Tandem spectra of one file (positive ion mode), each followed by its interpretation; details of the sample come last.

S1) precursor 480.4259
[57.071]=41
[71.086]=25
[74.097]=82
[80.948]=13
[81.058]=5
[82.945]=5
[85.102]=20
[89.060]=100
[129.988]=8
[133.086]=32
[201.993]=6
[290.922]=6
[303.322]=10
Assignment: The ion is C26H58NO6+. Elutes at 11.4 min.
Assigned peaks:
85.102 C6H13+
71.086 C5H11+
57.071 C4H9+

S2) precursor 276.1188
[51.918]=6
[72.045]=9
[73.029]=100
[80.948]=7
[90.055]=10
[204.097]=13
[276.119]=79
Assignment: The ion is C10H18N3O6+. Elutes at 11.8 min.
Assigned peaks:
276.119 C10H18N3O6+ (precursor)
90.055 C3H8NO2+
73.029 C3H5O2+
72.045 C3H6NO+

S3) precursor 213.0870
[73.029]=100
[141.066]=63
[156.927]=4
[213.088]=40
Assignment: Ion C9H13N2O4+, likely [M+H]+ of C9H12N2O4; structure open. Elutes at 12.1 min.
Assigned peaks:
213.088 C9H13N2O4+ (precursor)
141.066 C6H9N2O2+ (C3H4O2 lost)
73.029 C3H5O2+

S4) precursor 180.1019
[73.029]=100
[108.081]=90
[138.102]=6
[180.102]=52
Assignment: The ion is C10H14NO2+. Elutes at 12.3 min.
Structure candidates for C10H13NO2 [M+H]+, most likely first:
3-hydroxy-N-(4-methylphenyl)propanamide, Cc1ccc(NC(=O)CCO)cc1: 7%
5-(3-hydroxypropionyl)-2,3-dihydro-1H-pyrrolizine, O=C(CCO)c1ccc2n1CCC2: 3%
other: 90%
Assigned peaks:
180.102 C10H14NO2+ (precursor)
108.081 C7H10N+ (C3H4O2 lost)
73.029 C3H5O2+

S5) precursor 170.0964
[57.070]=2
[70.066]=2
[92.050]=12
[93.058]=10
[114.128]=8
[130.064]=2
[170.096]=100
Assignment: The ion is C12H12N+. Elutes at 12.4 min.
Assigned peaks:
170.096 C12H12N+ (precursor)
93.058 C6H7N+•
92.050 C6H6N+ (C6H6 lost)
70.066 C4H8N+

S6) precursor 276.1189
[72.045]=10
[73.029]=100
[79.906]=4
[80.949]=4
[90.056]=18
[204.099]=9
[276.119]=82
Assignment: The ion is C10H18N3O6+. Elutes at 12.4 min.
Assigned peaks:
276.119 C10H18N3O6+ (precursor)
204.099 C7H14N3O4+ (C3H4O2 lost)
90.056 C3H8NO2+
73.029 C3H5O2+
72.045 C3H6NO+

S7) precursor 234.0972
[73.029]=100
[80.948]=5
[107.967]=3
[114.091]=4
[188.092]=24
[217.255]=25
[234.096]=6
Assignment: The ion is C9H16NO6+. Elutes at 12.5 min.
Assigned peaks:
234.096 C9H16NO6+ (precursor)
188.092 C8H14NO4+ (CH2O2 lost)
73.029 C3H5O2+

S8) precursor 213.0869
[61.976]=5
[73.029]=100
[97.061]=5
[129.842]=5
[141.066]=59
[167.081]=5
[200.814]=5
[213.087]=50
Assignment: Ion C9H13N2O4+, likely [M+H]+ of C9H12N2O4; structure open. Elutes at 12.8 min.
Structure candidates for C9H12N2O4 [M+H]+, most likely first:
3-[3-(2-carboxyethyl)imidazol-3-ium-1-yl]propanoic acid, O=C([O-])CC[n+]1ccn(CCC(=O)O)c1: 15%
other: 85%
Assigned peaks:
213.087 C9H13N2O4+ (precursor)
167.081 C8H11N2O2+ (CH2O2 lost)
141.066 C6H9N2O2+ (C3H4O2 lost)
73.029 C3H5O2+

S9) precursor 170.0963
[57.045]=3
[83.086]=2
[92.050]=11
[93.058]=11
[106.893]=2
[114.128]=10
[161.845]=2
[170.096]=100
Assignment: The ion is C12H12N+. Class: Benzene and substituted derivatives. Elutes at 12.9 min.
Assigned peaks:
170.096 C12H12N+ (precursor)
93.058 C6H7N+•
92.050 C6H6N+ (C6H6 lost)

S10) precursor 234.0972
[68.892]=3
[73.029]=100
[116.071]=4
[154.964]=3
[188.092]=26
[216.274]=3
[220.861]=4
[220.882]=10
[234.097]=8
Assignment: The ion is C9H16NO6+. Class: Carboxylic acids and derivatives. Elutes at 13.5 min.
Structure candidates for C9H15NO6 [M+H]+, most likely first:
2-[bis(2-formyloxyethyl)amino]ethyl formate, O=COCCN(CCOC=O)CCOC=O: 42%
3-[bis(2-formyloxyethyl)amino]propanoic acid, O=COCCN(CCOC=O)CCC(=O)O: 5%
3-[bis(2-carboxyethyl)amino]propanoic acid, O=C(O)CCN(CCC(=O)O)CCC(=O)O: 4%
other: 49%
Assigned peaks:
234.097 C9H16NO6+ (precursor)
188.092 C8H14NO4+ (CH2O2 lost)
116.071 C5H10NO2+
73.029 C3H5O2+

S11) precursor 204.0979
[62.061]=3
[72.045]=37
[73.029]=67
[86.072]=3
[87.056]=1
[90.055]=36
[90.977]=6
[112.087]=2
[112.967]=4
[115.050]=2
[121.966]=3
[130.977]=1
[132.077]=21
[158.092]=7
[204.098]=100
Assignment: Tentative composition C7H14N3O4+. Elutes at 14.0 min.
Assigned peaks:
204.098 C7H14N3O4+ (precursor)
158.092 C6H12N3O2+ (CH2O2 lost)
132.077 C4H10N3O2+ (C3H4O2 lost)
90.055 C3H8NO2+
86.072 C3H8N3+
73.029 C3H5O2+
72.045 C3H6NO+
62.061 C2H8NO+

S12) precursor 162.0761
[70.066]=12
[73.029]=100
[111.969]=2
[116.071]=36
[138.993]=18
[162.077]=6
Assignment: The ion is C6H12NO4+. Elutes at 14.0 min.
Assigned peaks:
162.077 C6H12NO4+ (precursor)
116.071 C5H10NO2+ (CH2O2 lost)
73.029 C3H5O2+ (C3H7NO2 lost)
70.066 C4H8N+ (C2H4O4 lost)

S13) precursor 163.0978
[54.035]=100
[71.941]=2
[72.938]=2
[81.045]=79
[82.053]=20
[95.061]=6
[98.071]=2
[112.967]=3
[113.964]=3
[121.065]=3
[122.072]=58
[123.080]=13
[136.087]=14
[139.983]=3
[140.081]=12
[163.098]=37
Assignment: The ion is C8H11N4+. Elutes at 14.1 min.
Assigned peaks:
163.098 C8H11N4+ (precursor)
136.087 C7H10N3+ (HCN lost)
123.080 C6H9N3+•
122.072 C6H8N3+ (C2H3N lost)
95.061 C5H7N2+ (C3H4N2 lost)
81.045 C4H5N2+ (C4H6N2 lost)
54.035 C3H4N+

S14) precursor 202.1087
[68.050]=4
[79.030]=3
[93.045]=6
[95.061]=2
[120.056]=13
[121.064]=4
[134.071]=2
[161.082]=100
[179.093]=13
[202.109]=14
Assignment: The ion is C10H12N5+. Elutes at 14.1 min.
Assigned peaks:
202.109 C10H12N5+ (precursor)
161.082 C8H9N4+ (C2H3N lost)
120.056 C6H6N3+ (C4H6N2 lost)
93.045 C5H5N2+
68.050 C4H6N+

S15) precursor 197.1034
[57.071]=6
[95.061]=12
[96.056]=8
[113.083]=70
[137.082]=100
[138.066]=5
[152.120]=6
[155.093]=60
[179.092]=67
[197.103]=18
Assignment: Ion C8H13N4O2+, likely [M+H]+ of C8H12N4O2; structure open. Elutes at 14.1 min.
Assigned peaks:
197.103 C8H13N4O2+ (precursor)
179.092 C8H11N4O+ (H2O lost)
155.093 C6H11N4O+ (C2H2O lost)
138.066 C6H8N3O+ (C2H5NO lost)
137.082 C6H9N4+ (C2H4O2 lost)
113.083 C4H9N4+ (C4H4O2 lost)
96.056 C4H6N3+
95.061 C5H7N2+
57.071 C4H9+

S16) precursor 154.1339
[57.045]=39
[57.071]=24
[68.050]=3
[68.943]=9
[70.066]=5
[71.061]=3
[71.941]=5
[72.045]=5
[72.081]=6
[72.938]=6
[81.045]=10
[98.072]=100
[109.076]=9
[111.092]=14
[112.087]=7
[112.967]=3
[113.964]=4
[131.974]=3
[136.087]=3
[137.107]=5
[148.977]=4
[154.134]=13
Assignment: Ion C8H16N3+, likely [M+H]+ of C8H15N3; structure open. Elutes at 14.1 min.
Assigned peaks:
154.134 C8H16N3+ (precursor)
137.107 C8H13N2+ (NH3 lost)
112.087 C5H10N3+ (C3H6 lost)
111.092 C6H11N2+ (C2H5N lost)
109.076 C6H9N2+ (C2H7N lost)
98.072 C4H8N3+ (C4H8 lost)
81.045 C4H5N2+ (C4H11N lost)
72.081 C4H10N+ (C4H6N2 lost)
70.066 C4H8N+ (C4H8N2 lost)
57.071 C4H9+ (C4H7N3 lost)
57.045 C2H5N2+ (C6H11N lost)

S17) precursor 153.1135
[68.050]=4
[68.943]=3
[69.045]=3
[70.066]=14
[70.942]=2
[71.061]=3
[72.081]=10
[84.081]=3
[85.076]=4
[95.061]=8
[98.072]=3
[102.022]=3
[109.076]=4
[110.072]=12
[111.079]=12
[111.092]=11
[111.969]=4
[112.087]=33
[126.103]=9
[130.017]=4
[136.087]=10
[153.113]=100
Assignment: The ion is C7H13N4+. Elutes at 14.1 min.
Assigned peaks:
153.113 C7H13N4+ (precursor)
136.087 C7H10N3+ (NH3 lost)
126.103 C6H12N3+ (HCN lost)
112.087 C5H10N3+ (C2H3N lost)
111.092 C6H11N2+ (CH2N2 lost)
110.072 C5H8N3+ (C2H5N lost)
109.076 C6H9N2+ (CH4N2 lost)
98.072 C4H8N3+ (C3H5N lost)
95.061 C5H7N2+ (C2H6N2 lost)
85.076 C4H9N2+ (C3H4N2 lost)
84.081 C5H10N+ (C2H3N3 lost)
72.081 C4H10N+ (C3H3N3 lost)
71.061 C3H7N2+ (C4H6N2 lost)
70.066 C4H8N+ (C3H5N3 lost)
69.045 C3H5N2+ (C4H8N2 lost)
68.050 C4H6N+ (C3H7N3 lost)

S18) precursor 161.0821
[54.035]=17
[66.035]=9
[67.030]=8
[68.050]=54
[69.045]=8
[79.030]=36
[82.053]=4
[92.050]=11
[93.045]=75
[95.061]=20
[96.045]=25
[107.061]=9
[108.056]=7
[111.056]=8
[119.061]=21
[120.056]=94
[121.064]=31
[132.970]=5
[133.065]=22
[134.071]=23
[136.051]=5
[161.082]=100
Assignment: The ion is C8H9N4+. Elutes at 14.2 min.
Assigned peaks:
161.082 C8H9N4+ (precursor)
134.071 C7H8N3+ (HCN lost)
121.064 C6H7N3+•
120.056 C6H6N3+ (C2H3N lost)
119.061 C7H7N2+ (CH2N2 lost)
108.056 C5H6N3+ (C3H3N lost)
107.061 C6H7N2+ (C2H2N2 lost)
95.061 C5H7N2+ (C3H2N2 lost)
93.045 C5H5N2+ (C3H4N2 lost)
92.050 C6H6N+ (C2H3N3 lost)
79.030 C4H3N2+ (C4H6N2 lost)
69.045 C3H5N2+ (C5H4N2 lost)
68.050 C4H6N+ (C4H3N3 lost)
67.030 C3H3N2+ (C5H6N2 lost)
66.035 C4H4N+ (C4H5N3 lost)
54.035 C3H4N+

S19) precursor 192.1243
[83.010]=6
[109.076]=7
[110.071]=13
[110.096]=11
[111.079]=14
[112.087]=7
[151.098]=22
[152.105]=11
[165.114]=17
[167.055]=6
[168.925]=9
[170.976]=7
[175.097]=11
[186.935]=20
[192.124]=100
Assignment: The ion is C9H14N5+. Elutes at 14.3 min.
Assigned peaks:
192.124 C9H14N5+ (precursor)
175.097 C9H11N4+ (NH3 lost)
165.114 C8H13N4+ (HCN lost)
152.105 C7H12N4+•
151.098 C7H11N4+ (C2H3N lost)
112.087 C5H10N3+ (C4H4N2 lost)
110.096 C7H12N+ (C2H2N4 lost)
110.071 C5H8N3+ (C4H6N2 lost)
109.076 C6H9N2+ (C3H5N3 lost)

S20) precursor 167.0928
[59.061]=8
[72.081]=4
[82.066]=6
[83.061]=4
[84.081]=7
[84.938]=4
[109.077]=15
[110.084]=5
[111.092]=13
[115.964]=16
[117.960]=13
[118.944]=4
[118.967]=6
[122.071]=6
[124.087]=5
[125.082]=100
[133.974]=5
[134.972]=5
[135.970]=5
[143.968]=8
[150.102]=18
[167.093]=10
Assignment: Ion C7H11N4O+, likely [M+H]+ of C7H10N4O; structure open. Elutes at 14.5 min.
Assigned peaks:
167.093 C7H11N4O+ (precursor)
125.082 C5H9N4+ (C2H2O lost)
124.087 C6H10N3+ (HNCO lost)
122.071 C6H8N3+ (CH3NO lost)
111.092 C6H11N2+ (CN2O lost)
109.077 C6H9N2+ (CH2N2O lost)
84.081 C5H10N+ (C2HN3O lost)
82.066 C5H8N+ (C2H3N3O lost)
72.081 C4H10N+ (C3HN3O lost)
59.061 C2H7N2+

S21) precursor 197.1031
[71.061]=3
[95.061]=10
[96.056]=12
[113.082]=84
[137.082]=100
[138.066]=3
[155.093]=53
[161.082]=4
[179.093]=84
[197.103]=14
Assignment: Ion C8H13N4O2+, likely [M+H]+ of C8H12N4O2; structure open. Elutes at 14.8 min.
Assigned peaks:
197.103 C8H13N4O2+ (precursor)
179.093 C8H11N4O+ (H2O lost)
161.082 C8H9N4+ (2 H2O lost)
155.093 C6H11N4O+ (C2H2O lost)
137.082 C6H9N4+ (C2H4O2 lost)
113.082 C4H9N4+ (C4H4O2 lost)
96.056 C4H6N3+
95.061 C5H7N2+

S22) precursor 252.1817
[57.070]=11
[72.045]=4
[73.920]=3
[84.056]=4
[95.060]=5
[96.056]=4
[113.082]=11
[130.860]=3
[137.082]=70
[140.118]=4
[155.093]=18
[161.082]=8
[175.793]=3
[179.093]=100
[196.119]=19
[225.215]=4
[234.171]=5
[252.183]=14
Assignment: Ion C12H22N5O+, likely [M+H]+ of C12H21N5O; structure open. Elutes at 14.8 min.
Assigned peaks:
252.183 C12H22N5O+ (precursor)
196.119 C8H14N5O+ (C4H8 lost)
179.093 C8H11N4O+ (C4H11N lost)
155.093 C6H11N4O+ (C6H11N lost)
137.082 C6H9N4+
113.082 C4H9N4+
96.056 C4H6N3+
95.060 C5H7N2+
57.070 C4H9+

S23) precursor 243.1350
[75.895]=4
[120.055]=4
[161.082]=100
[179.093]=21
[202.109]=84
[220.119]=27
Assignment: The ion is C12H15N6+. Another ion of the same compound would help confirm this. Elutes at 14.8 min.
Assigned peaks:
202.109 C10H12N5+ (C2H3N lost)
161.082 C8H9N4+ (C4H6N2 lost)
120.055 C6H6N3+

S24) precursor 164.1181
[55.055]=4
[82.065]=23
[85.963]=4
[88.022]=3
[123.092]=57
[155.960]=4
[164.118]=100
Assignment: The ion is C9H14N3+. Elutes at 15.1 min.
Assigned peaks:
164.118 C9H14N3+ (precursor)
123.092 C7H11N2+ (C2H3N lost)
82.065 C5H8N+ (C4H6N2 lost)
55.055 C4H7+

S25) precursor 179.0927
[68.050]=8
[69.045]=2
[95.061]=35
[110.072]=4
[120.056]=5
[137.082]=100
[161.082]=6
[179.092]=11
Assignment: The ion is C8H11N4O+. Elutes at 15.8 min.
Assigned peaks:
179.092 C8H11N4O+ (precursor)
161.082 C8H9N4+ (H2O lost)
137.082 C6H9N4+ (C2H2O lost)
120.056 C6H6N3+ (C2H5NO lost)
110.072 C5H8N3+ (C3H3NO lost)
95.061 C5H7N2+ (C3H4N2O lost)
68.050 C4H6N+

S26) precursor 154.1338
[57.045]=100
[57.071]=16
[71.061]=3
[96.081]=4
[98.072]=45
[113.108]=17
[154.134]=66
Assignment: Ion C8H16N3+, likely [M+H]+ of C8H15N3; structure open. Elutes at 15.9 min.
Assigned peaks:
154.134 C8H16N3+ (precursor)
113.108 C6H13N2+ (C2H3N lost)
98.072 C4H8N3+ (C4H8 lost)
57.071 C4H9+ (C4H7N3 lost)
57.045 C2H5N2+ (C6H11N lost)

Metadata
Source given for the study: environmental samples
MS platform: Q Exactive
Study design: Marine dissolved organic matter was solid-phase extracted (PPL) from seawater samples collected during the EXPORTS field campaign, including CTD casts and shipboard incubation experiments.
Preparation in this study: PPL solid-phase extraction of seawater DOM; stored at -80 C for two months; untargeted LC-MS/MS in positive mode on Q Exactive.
Method: LC-MS/MS positive mode, Q Exactive
Material: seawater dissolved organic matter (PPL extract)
Setting: shipboard incubation experiment
Dataset: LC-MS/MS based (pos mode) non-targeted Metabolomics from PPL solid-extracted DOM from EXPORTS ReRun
